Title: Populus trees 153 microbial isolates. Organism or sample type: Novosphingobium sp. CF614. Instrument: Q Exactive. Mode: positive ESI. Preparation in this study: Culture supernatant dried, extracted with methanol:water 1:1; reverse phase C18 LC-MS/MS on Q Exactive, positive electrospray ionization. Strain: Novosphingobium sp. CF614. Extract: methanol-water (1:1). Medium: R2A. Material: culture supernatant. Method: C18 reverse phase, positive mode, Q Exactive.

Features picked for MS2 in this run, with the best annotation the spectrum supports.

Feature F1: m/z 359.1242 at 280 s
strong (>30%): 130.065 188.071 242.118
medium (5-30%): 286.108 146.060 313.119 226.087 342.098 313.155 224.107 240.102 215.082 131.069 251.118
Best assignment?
Likely formula C18H18N2O6 ([M+H]+, ion C18H19N2O6+).
Assigned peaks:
  m/z 130.065 C9H8N+
  m/z 146.060 C9H8NO+
  m/z 188.071 C11H10NO2+
  m/z 215.082 C12H11N2O2+
  m/z 224.107 C15H14NO+
  m/z 226.087 C14H12NO2+
  m/z 240.102 C15H14NO2+
  m/z 242.118 C15H16NO2+
  m/z 251.118 C16H15N2O+
  m/z 286.108 C16H16NO4+ (C2H3NO2 lost)
  m/z 313.119 C17H17N2O4+ (CH2O2 lost)
  m/z 342.098 C18H16NO6+ (NH3 lost)
Possible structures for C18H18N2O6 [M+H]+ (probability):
  CC1(C)OC(=O)C(=CNC(Cc2c[nH]c3ccccc23)C(=O)O)C(=O)O1 0.15
  none of these 0.85

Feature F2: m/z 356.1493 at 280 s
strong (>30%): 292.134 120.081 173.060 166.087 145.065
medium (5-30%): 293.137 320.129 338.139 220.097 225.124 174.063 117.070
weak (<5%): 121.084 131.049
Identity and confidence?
Likely formula C20H21NO5 ([M+H]+, ion C20H22NO5+). Class: Carboxylic acids and derivatives.
Assigned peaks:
  m/z 117.070 C9H9+
  m/z 120.081 C8H10N+
  m/z 131.049 C9H7O+
  m/z 145.065 C10H9O+
  m/z 166.087 C9H12NO2+
  m/z 173.060 C11H9O2+
  m/z 220.097 C12H14NO3+
  m/z 292.134 C19H18NO2+ (CH2O2 + H2O lost)
  m/z 320.129 C20H18NO3+ (2 H2O lost)
  m/z 338.139 C20H20NO4+ (H2O lost)
Possible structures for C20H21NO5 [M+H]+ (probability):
  O=C(O)CC(Cc1ccccc1)C(=O)NC(Cc1ccccc1)C(=O)O (in silico) 0.07
  O=C(CC(Cc1ccccc1)C(=O)O)NC(Cc1ccccc1)C(=O)O (in silico) 0.05
  none of these 0.88

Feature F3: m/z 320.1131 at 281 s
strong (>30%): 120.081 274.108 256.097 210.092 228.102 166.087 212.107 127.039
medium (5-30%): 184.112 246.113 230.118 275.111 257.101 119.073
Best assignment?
The ion is C16H18NO6+.
Assigned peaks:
  m/z 120.081 C8H10N+
  m/z 127.039 C6H7O3+
  m/z 166.087 C9H12NO2+
  m/z 184.112 C13H14N+
  m/z 210.092 C14H12NO+
  m/z 212.107 C14H14NO+
  m/z 228.102 C14H14NO2+ (C2H4O4 lost)
  m/z 230.118 C14H16NO2+ (C2H2O4 lost)
  m/z 246.113 C14H16NO3+ (C2H2O3 lost)
  m/z 256.097 C15H14NO3+ (CH2O2 + H2O lost)
  m/z 274.108 C15H16NO4+ (CH2O2 lost)

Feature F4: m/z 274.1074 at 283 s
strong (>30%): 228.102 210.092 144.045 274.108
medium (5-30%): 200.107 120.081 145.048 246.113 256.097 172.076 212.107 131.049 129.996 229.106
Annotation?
The ion is C15H16NO4+. Class: Carboxylic acids and derivatives. May be an in-source fragment of F3.
Assigned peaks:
  m/z 120.081 C8H10N+
  m/z 131.049 C9H7O+
  m/z 144.045 C9H6NO+
  m/z 172.076 C11H10NO+
  m/z 200.107 C13H14NO+ (C2H2O3 lost)
  m/z 210.092 C14H12NO+ (CH2O2 + H2O lost)
  m/z 212.107 C14H14NO+ (CH2O3 lost)
  m/z 228.102 C14H14NO2+ (CH2O2 lost)
  m/z 246.113 C14H16NO3+ (CO lost)
  m/z 256.097 C15H14NO3+ (H2O lost)
  m/z 274.108 C15H16NO4+ precursor

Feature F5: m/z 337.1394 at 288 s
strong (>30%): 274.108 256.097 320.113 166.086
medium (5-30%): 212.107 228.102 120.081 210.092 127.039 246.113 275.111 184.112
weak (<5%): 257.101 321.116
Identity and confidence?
The ion is C16H21N2O6+. Class: Carboxylic acids and derivatives.
Assigned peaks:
  m/z 120.081 C8H10N+
  m/z 127.039 C6H7O3+
  m/z 166.086 C9H12NO2+
  m/z 184.112 C13H14N+
  m/z 210.092 C14H12NO+
  m/z 212.107 C14H14NO+
  m/z 228.102 C14H14NO2+
  m/z 246.113 C14H16NO3+ (C2H5NO3 lost)
  m/z 256.097 C15H14NO3+ (CH7NO3 lost)
  m/z 274.108 C15H16NO4+ (CH5NO2 lost)
  m/z 320.113 C16H18NO6+ (NH3 lost)

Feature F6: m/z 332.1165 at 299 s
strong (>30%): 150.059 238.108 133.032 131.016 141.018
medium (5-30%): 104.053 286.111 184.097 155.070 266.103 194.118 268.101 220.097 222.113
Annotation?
Likely formula C14H21NO6S ([M+H]+, ion C14H22NO6S+). Class: Carboxylic acids and derivatives.
Assigned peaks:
  m/z 104.053 C4H10NS+
  m/z 131.016 C5H7O2S+
  m/z 133.032 C5H9O2S+
  m/z 141.018 C6H5O4+
  m/z 150.059 C5H12NO2S+
  m/z 155.070 C8H11O3+
  m/z 184.097 C9H14NO3+
  m/z 194.118 C11H16NO2+
  m/z 220.097 C12H14NO3+
  m/z 222.113 C12H16NO3+
  m/z 238.108 C12H16NO4+ (C2H6O2S lost)
  m/z 266.103 C13H16NO5+ (CH6OS lost)
  m/z 268.101 C13H18NO3S+ (CH2O2 + H2O lost)
  m/z 286.111 C13H20NO4S+ (CH2O2 lost)

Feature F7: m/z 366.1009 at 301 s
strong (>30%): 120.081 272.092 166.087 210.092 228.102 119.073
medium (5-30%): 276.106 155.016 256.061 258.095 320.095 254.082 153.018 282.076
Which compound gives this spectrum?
Likely formula C17H19NO6S ([M+H]+, ion C17H20NO6S+).
Assigned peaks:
  m/z 119.073 C8H9N+•
  m/z 120.081 C8H10N+
  m/z 153.018 C7H5O4+
  m/z 155.016 C7H7O2S+
  m/z 166.087 C9H12NO2+
  m/z 210.092 C14H12NO+
  m/z 228.102 C14H14NO2+
  m/z 254.082 C15H12NO3+
  m/z 256.061 C14H10NO4+
  m/z 258.095 C15H16NOS+
  m/z 272.092 C15H14NO4+ (C2H6O2S lost)
  m/z 276.106 C15H18NO2S+ (C2H2O4 lost)
  m/z 282.076 C16H12NO4+ (CH8O2S lost)
  m/z 320.095 C16H18NO4S+ (CH2O2 lost)

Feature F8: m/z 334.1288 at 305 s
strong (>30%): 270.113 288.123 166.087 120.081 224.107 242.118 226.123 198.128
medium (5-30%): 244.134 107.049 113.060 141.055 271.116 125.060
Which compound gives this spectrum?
The ion is C17H20NO6+. Class: Carboxylic acids and derivatives.
Assigned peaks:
  m/z 107.049 C7H7O+
  m/z 113.060 C6H9O2+
  m/z 120.081 C8H10N+
  m/z 125.060 C7H9O2+
  m/z 141.055 C7H9O3+
  m/z 166.087 C9H12NO2+
  m/z 198.128 C14H16N+
  m/z 224.107 C15H14NO+
  m/z 226.123 C15H16NO+
  m/z 242.118 C15H16NO2+ (C2H4O4 lost)
  m/z 244.134 C15H18NO2+ (C2H2O4 lost)
  m/z 270.113 C16H16NO3+ (CH2O2 + H2O lost)
  m/z 288.123 C16H18NO4+ (CH2O2 lost)

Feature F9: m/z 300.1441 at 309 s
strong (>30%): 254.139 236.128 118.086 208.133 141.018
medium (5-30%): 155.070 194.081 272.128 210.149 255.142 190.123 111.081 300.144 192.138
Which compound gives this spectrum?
The ion is C14H22NO6+. Class: Carboxylic acids and derivatives.
Assigned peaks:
  m/z 111.081 C7H11O+
  m/z 118.086 C5H12NO2+
  m/z 141.018 C6H5O4+
  m/z 155.070 C8H11O3+
  m/z 190.123 C12H16NO+
  m/z 192.138 C12H18NO+
  m/z 194.081 C10H12NO3+
  m/z 208.133 C12H18NO2+ (C2H4O4 lost)
  m/z 210.149 C12H20NO2+ (C2H2O4 lost)
  m/z 236.128 C13H18NO3+ (CH2O2 + H2O lost)
  m/z 254.139 C13H20NO4+ (CH2O2 lost)
  m/z 300.144 C14H22NO6+ precursor

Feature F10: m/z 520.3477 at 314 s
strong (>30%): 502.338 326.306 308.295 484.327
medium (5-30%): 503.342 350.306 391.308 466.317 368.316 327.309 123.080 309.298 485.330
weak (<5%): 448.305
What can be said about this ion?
Likely formula C26H49NO9 ([M+H]+, ion C26H50NO9+).
Assigned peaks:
  m/z 123.080 C8H11O+
  m/z 308.295 C20H38NO+
  m/z 326.306 C20H40NO2+
  m/z 350.306 C22H40NO2+
  m/z 368.316 C22H42NO3+
  m/z 391.308 C24H41NO3+•
  m/z 448.305 C26H42NO5+ (H8O4 lost)
  m/z 466.317 C26H44NO6+ (3 H2O lost)
  m/z 484.327 C26H46NO7+ (2 H2O lost)
  m/z 502.338 C26H48NO8+ (H2O lost)

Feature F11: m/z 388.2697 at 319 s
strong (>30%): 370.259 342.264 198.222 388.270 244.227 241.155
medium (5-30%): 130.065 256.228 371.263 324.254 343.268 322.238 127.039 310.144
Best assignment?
Best ion formula, uncertain: C20H38NO6+.
Assigned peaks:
  m/z 127.039 C6H7O3+
  m/z 130.065 C9H8N+
  m/z 198.222 C13H28N+
  m/z 244.227 C14H30NO2+
  m/z 256.228 C15H30NO2+
  m/z 322.238 C19H32NO3+ (CH6O3 lost)
  m/z 324.254 C19H34NO3+ (CH2O2 + H2O lost)
  m/z 342.264 C19H36NO4+ (CH2O2 lost)
  m/z 370.259 C20H36NO5+ (H2O lost)
  m/z 388.270 C20H38NO6+ precursor

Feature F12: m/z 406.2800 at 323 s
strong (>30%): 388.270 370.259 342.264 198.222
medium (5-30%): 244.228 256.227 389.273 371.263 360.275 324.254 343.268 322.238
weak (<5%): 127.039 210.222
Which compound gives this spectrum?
Likely formula C20H39NO7 ([M+H]+, ion C20H40NO7+).
Assigned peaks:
  m/z 198.222 C13H28N+
  m/z 244.228 C14H30NO2+
  m/z 256.227 C15H30NO2+
  m/z 322.238 C19H32NO3+ (CH8O4 lost)
  m/z 324.254 C19H34NO3+ (CH6O4 lost)
  m/z 342.264 C19H36NO4+ (CH2O2 + H2O lost)
  m/z 360.275 C19H38NO5+ (CH2O2 lost)
  m/z 370.259 C20H36NO5+ (2 H2O lost)
  m/z 388.270 C20H38NO6+ (H2O lost)
